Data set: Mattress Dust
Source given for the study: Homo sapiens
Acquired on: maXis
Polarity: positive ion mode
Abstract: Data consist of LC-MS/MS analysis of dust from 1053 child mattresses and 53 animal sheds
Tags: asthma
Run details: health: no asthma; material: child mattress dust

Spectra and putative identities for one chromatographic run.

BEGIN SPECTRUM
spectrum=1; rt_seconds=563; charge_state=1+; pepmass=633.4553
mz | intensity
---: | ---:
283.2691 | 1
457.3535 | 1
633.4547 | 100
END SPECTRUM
C32H66NaO10+; most likely C32H66O10 as [M+Na]+. No structure assigned. Class: Organooxygen compounds. Another ion of the same compound would help confirm this. Estimated probability 0.93.
Peak formulas, by exact mass: m/z 633.4547 precursor; m/z 457.3535 C24H50NaO6+

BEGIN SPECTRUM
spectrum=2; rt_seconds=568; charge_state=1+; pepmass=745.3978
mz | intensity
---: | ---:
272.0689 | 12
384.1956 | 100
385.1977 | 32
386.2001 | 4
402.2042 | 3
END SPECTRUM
The ion is C48H54N2NaO4+. Class: Benzene and substituted derivatives. Estimated probability 0.92.

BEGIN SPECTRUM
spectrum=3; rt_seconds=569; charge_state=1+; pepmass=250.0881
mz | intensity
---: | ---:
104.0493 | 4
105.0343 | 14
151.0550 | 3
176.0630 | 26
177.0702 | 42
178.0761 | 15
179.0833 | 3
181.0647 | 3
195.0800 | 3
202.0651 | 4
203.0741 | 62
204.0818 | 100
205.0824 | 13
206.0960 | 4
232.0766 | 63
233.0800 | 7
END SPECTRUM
Level 3: C16H11NO2 | [M+H]+ | 2-Cyano-3,3-diphenylacrylic acid or isomer | N#CC(C(=O)O)=C(c1ccccc1)c1ccccc1.
Peak formulas, by exact mass: m/z 232.0766 C16H10NO+ (H2O lost); m/z 204.0818 C15H10N+ (CH2O2 lost); m/z 177.0702 C14H9+ (C2H3NO2 lost); m/z 105.0343 C7H5O+

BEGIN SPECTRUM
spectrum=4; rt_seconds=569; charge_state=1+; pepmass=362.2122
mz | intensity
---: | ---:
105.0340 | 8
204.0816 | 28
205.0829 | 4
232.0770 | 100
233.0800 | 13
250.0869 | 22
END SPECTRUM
Level 2: Octocrylene | C24H27NO2 | [M+H]+ | CCCCC(CC)COC(=O)C(C#N)=C(c1ccccc1)c1ccccc1. Belongs to Benzene and substituted derivatives.
Peak formulas, by exact mass: m/z 250.0869 C16H12NO2+ (*OC(=O)C(C#N)=C(c1ccccc1)c1ccccc1); m/z 232.0770 C16H10NO+ (*C(=O)C(C#N)=C(c1ccccc1)c1ccccc1); m/z 204.0816 C15H10N+ (*C(C#N)=C(c1ccccc1)c1ccccc1); m/z 105.0340 C7H5O+

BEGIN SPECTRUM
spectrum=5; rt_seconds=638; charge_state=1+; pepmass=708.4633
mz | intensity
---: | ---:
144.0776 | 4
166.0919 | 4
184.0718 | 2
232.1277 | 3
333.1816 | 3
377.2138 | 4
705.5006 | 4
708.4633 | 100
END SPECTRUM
Level 4: C39H67NO8P+.
Peak formulas, by exact mass: m/z 708.4633 precursor; m/z 184.0718 C5H15NO4P+
